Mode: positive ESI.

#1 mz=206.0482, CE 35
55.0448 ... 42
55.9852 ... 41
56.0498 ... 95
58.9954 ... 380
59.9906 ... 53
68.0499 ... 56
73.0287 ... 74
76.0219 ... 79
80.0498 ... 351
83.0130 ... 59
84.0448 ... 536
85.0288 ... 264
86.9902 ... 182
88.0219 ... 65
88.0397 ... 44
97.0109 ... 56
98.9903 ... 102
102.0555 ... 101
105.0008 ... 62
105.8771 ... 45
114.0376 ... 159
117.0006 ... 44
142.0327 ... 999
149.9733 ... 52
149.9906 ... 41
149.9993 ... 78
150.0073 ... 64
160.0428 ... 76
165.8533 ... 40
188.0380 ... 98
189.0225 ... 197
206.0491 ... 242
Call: C7H12NO4S+; most likely C7H11NO4S as [M+H]+. No structure assigned. Confidence 0.90. Retention 132 s.
Peak assignments: 206.0491 = C7H12NO4S+ precursor | 189.0225 = C7H9O4S+ | 188.0380 = C7H10NO3S+ | 160.0428 = C6H10NO2S+ | 142.0327 = C6H8NOS+ | 117.0006 = C4H5O2S+ | 114.0376 = C5H8NS+ | 105.0008 = C3H5O2S+ | 102.0555 = C4H8NO2+ | 98.9903 = C4H3OS+ | 97.0109 = C5H5S+ | 88.0397 = C3H6NO2+ | 88.0219 = C3H6NS+ | 86.9902 = C3H3OS+ | 85.0288 = C4H5O2+ | 84.0448 = C4H6NO+ | 83.0130 = C4H3O2+ | 80.0498 = C5H6N+ | 76.0219 = C2H6NS+ | 73.0287 = C3H5O2+ | 68.0499 = C4H6N+ | 59.9906 = CH2NS+ | 58.9954 = C2H3S+ | 56.0498 = C3H6N+
Chance of each structure for C7H11NO4S [M+H]+: 4-[[(1R)-1-carboxy-2-sulfanylethyl]amino]but-2-enoic acid, O=C(O)C=CCNC(CS)C(=O)O (0.17) | O=C(O)CCC1NC(C(=O)O)CS1 (in silico) (0.13) | 4-[(2R)-2-amino-2-carboxyethyl]sulfanylbut-2-enoic acid, NC(CSCC=CC(=O)O)C(=O)O (0.04) | not listed (0.66)

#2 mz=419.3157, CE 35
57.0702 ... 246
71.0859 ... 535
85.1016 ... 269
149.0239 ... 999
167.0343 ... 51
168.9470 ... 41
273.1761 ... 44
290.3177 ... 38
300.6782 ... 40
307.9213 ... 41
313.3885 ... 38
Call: C26H43O4+ fits the precursor and fragments; [M+H]+ of C26H42O4. Structure not assigned. Retention 133 s.
Peak assignments: 167.0343 = C8H7O4+ | 149.0239 = C8H5O3+ | 85.1016 = C6H13+ | 71.0859 = C5H11+ | 57.0702 = C4H9+

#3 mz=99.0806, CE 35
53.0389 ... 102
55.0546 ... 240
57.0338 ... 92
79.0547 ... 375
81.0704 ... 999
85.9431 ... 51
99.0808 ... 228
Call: C6H11O+; most likely C6H10O as [M+H]+. No structure assigned. Confidence 0.78. Retention 140 s.
Peak assignments: 99.0808 = C6H11O+ precursor | 81.0704 = C6H9+ | 57.0338 = C3H5O+ | 55.0546 = C4H7+ | 53.0389 = C4H5+
Chance of each structure for C6H10O [M+H]+: Cyclohexanone, O=C1CCCCC1 (0.21) | 3-methylcyclopentanone, CC1CCC(=O)C1 (0.08) | 4-hexen-3-one, CC=CC(=O)CC (0.07) | not listed (0.64)

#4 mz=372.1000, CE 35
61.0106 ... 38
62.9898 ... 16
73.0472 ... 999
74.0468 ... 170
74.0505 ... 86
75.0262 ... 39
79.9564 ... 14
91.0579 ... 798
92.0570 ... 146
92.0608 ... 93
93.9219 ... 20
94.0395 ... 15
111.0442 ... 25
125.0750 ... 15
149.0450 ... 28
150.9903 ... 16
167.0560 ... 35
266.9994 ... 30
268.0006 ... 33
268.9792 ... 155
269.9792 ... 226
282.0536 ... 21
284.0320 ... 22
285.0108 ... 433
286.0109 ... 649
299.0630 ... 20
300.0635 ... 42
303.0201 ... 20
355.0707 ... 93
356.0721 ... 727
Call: No confident match or formula. Retention 152 s.

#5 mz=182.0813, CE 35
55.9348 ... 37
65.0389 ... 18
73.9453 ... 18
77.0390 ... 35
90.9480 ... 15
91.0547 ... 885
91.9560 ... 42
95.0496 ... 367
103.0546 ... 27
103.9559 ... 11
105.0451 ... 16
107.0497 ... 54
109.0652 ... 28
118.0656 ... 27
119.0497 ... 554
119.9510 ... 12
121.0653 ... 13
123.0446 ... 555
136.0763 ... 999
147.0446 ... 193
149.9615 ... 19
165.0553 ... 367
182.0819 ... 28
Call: Putatively Tyrosine (C9H11NO3, [M+H]+): NC(Cc1ccc(O)cc1)C(=O)O. Retention 159 s.
Peak assignments: 182.0819 = C9H12NO3+ precursor | 165.0553 = C9H9O3+ | 147.0446 = C9H7O2+ | 136.0763 = C8H10NO+ tyrosine immonium | 123.0446 = C7H7O2+ | 121.0653 = C8H9O+ | 119.0497 = C8H7O+ | 118.0656 = C8H8N+ | 109.0652 = C7H9O+ | 107.0497 = C7H7O+ hydroxybenzyl | 103.0546 = C8H7+ | 95.0496 = C6H7O+ | 91.0547 = C7H7+ benzyl/tropylium | 77.0390 = C6H5+ phenyl | 65.0389 = C5H5+

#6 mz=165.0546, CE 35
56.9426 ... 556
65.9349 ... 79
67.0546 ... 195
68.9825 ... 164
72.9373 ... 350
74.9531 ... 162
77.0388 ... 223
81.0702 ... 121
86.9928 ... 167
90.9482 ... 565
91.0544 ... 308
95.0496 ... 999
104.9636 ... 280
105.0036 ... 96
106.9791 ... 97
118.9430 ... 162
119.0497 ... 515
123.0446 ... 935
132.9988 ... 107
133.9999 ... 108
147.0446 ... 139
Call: Ion formula C9H9O3+; adduct and structure open. Confidence 0.99. Retention 162 s.
Peak assignments: 147.0446 = C9H7O2+ | 123.0446 = C7H7O2+ | 119.0497 = C8H7O+ | 95.0496 = C6H7O+ | 91.0544 = C7H7+ | 81.0702 = C6H9+ | 77.0388 = C6H5+ | 67.0546 = C5H7+

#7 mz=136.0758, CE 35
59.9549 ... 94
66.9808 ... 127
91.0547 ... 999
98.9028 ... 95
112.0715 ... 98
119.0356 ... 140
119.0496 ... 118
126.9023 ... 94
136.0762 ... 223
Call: Ion formula C8H10NO+; adduct and structure open. May be an in-source fragment. Confidence 0.98. Retention 163 s.
Peak assignments: 136.0762 = C8H10NO+ precursor | 119.0496 = C8H7O+ | 91.0547 = C7H7+

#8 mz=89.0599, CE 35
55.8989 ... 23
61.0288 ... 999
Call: Ion formula C4H9O2+; adduct and structure open. Confidence 0.99. Retention 163 s.
Peak assignments: 61.0288 = C2H5O2+

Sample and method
Sample origin: Vibrio cholerae
Acquired on: Thermo Fusion Orbitrap
Study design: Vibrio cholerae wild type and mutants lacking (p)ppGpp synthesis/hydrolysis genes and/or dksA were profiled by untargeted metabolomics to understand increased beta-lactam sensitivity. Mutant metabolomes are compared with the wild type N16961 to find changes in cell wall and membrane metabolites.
This injection: method: rp pos; material: bacterial cells; strain: N16961 background; sample source: Bacterial origin; factor: mutanat
Data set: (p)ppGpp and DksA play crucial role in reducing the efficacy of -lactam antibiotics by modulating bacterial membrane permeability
